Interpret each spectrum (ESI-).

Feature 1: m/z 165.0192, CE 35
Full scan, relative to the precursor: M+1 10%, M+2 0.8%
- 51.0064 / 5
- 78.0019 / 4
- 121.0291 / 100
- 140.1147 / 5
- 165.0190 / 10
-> Ion C8H5O4-, likely [M-H]- of C8H6O4; structure open. (p = 0.97). Elutes at 1.9 min.

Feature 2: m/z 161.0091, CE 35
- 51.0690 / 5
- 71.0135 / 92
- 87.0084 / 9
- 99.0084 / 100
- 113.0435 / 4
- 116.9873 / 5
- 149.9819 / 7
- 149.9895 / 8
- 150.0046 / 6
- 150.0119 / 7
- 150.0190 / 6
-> Peaks explained: 99.0084 C4H3O3-, 87.0084 C3H3O3-, 71.0135 C3H3O2-. The ion is C5H5O6-. (p = 1.00). Elutes at 1.9 min.

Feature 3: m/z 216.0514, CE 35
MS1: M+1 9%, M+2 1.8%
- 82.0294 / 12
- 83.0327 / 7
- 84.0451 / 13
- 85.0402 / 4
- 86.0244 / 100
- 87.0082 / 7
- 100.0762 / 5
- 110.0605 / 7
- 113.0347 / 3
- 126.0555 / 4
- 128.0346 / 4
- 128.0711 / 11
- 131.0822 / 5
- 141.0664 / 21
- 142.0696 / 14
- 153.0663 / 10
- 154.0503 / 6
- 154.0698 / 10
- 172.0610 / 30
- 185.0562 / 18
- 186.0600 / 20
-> Main product ions: 172.0610 C7H10NO4-, 86.0244 C3H4NO2-. Ion C8H10NO6-, likely [M-H]- of C8H11NO6; structure open. Class: Carboxylic acids and derivatives. (p = 0.99). Elutes at 3.1 min.
Ranked candidates for C8H11NO6 [M-H]-: 2-(2-oxopropanoylamino)pentanedioic acid, CC(=O)C(=O)NC(CCC(=O)O)C(=O)O: 14%; O=C(O)CCCNC(=O)C(=O)CC(=O)O (in silico): 4%; not listed: 82%

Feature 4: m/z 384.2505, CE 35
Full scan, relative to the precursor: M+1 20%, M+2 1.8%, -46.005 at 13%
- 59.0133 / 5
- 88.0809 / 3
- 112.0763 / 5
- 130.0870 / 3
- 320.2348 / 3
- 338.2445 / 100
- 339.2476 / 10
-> The ion is C19H34N3O5-. (p = 0.99). Elutes at 1.4 min.

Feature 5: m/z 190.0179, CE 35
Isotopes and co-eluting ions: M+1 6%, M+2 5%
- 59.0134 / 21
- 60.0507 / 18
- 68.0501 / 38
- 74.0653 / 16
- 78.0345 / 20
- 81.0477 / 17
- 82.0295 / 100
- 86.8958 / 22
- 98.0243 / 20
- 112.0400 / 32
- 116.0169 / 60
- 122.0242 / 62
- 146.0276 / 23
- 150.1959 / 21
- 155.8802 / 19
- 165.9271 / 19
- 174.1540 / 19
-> Assigned ions: 122.0242 C6H4NO2-, 116.0169 C4H6NOS-, 82.0295 C4H4NO-, 68.0501 C4H6N-. Ion formula probably C6H8NO4S-. (p = 0.73). Elutes at 2.3 min.

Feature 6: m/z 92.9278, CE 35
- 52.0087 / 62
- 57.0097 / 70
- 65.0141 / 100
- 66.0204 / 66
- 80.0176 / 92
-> Unassigned. Elutes at 4.0 min.

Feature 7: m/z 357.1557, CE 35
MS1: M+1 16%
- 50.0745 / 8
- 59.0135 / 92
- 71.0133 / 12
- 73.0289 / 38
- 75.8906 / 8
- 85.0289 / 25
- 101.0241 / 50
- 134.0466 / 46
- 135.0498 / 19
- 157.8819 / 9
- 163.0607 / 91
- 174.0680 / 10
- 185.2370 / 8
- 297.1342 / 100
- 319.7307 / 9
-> Peaks explained: 297.1342 C15H21O6-, 59.0135 C2H3O2-. The ion is C17H25O8-. (p = 1.00). Elutes at 1.4 min.

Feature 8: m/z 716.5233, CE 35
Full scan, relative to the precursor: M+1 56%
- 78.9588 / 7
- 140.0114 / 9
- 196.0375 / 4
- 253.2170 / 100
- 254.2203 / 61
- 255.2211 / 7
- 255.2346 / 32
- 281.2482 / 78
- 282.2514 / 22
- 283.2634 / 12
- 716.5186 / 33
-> PE 16:1_18:0, C39H76NO8P, [M-H]-; phosphatidylethanolamine by its class-specific fragments. Elutes at 1.3 min.

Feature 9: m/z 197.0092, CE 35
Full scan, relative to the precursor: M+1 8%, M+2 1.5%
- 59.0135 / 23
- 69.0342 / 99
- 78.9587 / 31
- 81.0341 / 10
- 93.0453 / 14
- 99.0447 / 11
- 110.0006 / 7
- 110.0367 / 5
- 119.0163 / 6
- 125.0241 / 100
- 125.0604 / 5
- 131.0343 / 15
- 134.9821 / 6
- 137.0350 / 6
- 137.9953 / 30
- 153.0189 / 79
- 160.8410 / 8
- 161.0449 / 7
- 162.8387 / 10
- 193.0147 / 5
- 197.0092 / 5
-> Ion C8H5O6-, likely [M-H]- of C8H6O6; structure open. (p = 0.94). Elutes at 2.9 min.

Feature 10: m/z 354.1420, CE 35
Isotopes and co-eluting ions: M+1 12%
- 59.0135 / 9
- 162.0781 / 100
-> Ion C14H20N5O6-, likely [M+CH3COO]- of C12H17N5O4; structure open. (p = 0.75). Elutes at 1.5 min.
Ranked candidates for C12H17N5O4 [M+CH3COO]-: N6,N6-Dimethyladenosine, CN(C)c1ncnc2c1ncn2C1OC(CO)C(O)C1O: 18%; n6-ethyladenosine, CCNc1ncnc2c1ncn2C1OC(CO)C(O)C1O: 4%; not listed: 78%

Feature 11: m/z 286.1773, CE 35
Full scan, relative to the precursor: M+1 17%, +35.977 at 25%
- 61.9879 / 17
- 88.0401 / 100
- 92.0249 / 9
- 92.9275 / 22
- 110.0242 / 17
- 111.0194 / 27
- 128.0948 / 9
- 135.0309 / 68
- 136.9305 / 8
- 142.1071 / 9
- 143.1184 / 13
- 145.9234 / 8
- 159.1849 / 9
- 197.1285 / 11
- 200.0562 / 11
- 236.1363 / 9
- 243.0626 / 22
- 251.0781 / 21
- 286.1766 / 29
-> Main product ions: 111.0194 C4H3N2O2-, 88.0401 C3H6NO2-. The ion is C13H24N3O4-. (p = 0.99). Elutes at 2.7 min.

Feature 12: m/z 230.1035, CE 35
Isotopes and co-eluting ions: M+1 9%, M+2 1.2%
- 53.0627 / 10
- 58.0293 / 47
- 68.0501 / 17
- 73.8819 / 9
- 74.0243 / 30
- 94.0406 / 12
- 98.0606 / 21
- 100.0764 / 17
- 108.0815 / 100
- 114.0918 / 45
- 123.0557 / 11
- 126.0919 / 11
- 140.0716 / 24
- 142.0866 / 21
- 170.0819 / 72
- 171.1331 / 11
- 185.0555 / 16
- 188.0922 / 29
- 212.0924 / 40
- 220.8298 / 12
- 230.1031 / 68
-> The ion is C10H16NO5-. Class: Carboxylic acids and derivatives. (p = 0.99). Elutes at 2.6 min.

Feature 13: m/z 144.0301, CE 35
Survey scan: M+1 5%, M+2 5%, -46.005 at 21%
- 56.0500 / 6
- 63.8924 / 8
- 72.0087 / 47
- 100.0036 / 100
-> The ion is C5H6NO4-. (p = 0.97). Elutes at 2.2 min.

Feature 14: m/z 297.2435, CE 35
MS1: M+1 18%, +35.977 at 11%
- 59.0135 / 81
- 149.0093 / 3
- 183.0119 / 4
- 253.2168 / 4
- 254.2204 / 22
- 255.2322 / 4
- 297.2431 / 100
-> Ion C18H33O3-, likely [M-H]- of C18H34O3; structure open. (p = 0.92). Elutes at 1.1 min.

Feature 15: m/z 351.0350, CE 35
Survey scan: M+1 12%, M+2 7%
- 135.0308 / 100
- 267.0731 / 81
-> Unknown. Elutes at 3.4 min.

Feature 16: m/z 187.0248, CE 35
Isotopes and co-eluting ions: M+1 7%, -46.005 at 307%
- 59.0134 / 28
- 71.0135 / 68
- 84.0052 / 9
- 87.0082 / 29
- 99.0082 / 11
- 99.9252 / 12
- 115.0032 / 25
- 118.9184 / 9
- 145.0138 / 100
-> Peaks explained: 145.0138 C5H5O5-, 87.0082 C3H3O3-, 71.0135 C3H3O2-. The ion is C7H7O6-. (p = 0.98). Elutes at 1.4 min.

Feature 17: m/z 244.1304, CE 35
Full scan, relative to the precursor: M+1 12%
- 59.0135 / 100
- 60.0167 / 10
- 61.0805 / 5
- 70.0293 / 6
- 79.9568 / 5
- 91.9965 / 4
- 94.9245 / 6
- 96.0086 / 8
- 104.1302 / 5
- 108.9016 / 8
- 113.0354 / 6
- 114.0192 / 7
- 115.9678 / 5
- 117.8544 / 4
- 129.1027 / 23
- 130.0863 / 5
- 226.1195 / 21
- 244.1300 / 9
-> The ion is C10H18N3O4-. (p = 0.99). Elutes at 3.0 min.

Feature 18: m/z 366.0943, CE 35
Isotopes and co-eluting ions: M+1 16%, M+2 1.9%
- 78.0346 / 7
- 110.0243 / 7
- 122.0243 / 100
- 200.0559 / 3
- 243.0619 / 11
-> Ion C15H16N3O8-; neutral C15H17N3O8, RDBE 9; structure open. Elutes at 2.4 min.

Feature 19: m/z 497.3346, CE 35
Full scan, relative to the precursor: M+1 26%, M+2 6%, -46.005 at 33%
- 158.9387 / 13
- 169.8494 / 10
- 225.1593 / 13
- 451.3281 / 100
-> The ion is C25H45N4O6-. (p = 0.94). Elutes at 1.4 min.

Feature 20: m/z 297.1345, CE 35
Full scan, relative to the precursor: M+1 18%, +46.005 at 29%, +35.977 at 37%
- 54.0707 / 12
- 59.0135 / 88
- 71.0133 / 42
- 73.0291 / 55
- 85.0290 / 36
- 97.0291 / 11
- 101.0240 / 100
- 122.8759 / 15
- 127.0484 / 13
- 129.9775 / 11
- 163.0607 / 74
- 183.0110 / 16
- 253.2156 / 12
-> The ion is C15H21O6-. (p = 1.00). Elutes at 1.3 min.

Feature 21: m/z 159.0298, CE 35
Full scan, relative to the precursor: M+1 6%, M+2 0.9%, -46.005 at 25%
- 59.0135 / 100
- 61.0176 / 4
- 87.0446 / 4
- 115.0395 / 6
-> Fragment formulas: 115.0395 C5H7O3-, 59.0135 C2H3O2-. The ion is C6H7O5-. (p = 1.00). Elutes at 3.1 min.

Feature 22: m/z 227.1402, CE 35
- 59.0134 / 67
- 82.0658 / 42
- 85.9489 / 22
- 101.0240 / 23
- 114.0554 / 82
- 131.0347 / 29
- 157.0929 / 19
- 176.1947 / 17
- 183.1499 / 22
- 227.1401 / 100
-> Ion C11H19N2O3-, likely [M-H]- of C11H20N2O3; structure open. Class: Carboxylic acids and derivatives. (p = 0.90). Elutes at 3.0 min.
Ranked candidates for C11H20N2O3 [M-H]-: H-Ile-Pro-OH, CCC(C)C(N)C(=O)N1CCCC1C(=O)O: 6%; Leucylproline, CC(C)CC(N)C(=O)N1CCCC1C(=O)O: 6%; not listed: 88%

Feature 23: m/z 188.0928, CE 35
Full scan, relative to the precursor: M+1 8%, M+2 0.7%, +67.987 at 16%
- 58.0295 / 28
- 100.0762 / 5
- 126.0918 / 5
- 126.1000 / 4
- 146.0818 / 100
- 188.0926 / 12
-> Fragment formulas: 146.0818 C6H12NO3-, 126.0918 C7H12NO-, 100.0762 C5H10NO-, 58.0295 C2H4NO-. Ion C8H14NO4-, likely [M-H]- of C8H15NO4; structure open. Class: Carboxylic acids and derivatives. (p = 0.98). Elutes at 2.9 min.

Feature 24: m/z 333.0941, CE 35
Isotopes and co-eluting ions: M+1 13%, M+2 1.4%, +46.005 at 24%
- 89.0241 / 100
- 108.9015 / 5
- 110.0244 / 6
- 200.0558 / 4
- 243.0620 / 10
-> Ion formula probably C12H17N2O9-. (p = 0.60). Elutes at 2.5 min.

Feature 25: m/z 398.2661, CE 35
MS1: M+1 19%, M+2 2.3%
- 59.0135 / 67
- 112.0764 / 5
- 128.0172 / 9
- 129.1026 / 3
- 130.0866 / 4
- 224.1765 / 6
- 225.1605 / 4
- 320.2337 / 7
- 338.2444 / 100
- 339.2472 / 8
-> Ion formula probably C20H36N3O5-. (p = 0.89). Elutes at 1.4 min.

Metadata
Source: Vibrio cholerae
Mass spectrometer: Thermo Fusion Orbitrap
Study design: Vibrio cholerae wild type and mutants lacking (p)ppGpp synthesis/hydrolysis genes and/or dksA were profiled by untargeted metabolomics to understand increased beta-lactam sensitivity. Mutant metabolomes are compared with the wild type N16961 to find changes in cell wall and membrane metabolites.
Material: bacterial cells
Strain: N16961 background
Method: hilic neg
This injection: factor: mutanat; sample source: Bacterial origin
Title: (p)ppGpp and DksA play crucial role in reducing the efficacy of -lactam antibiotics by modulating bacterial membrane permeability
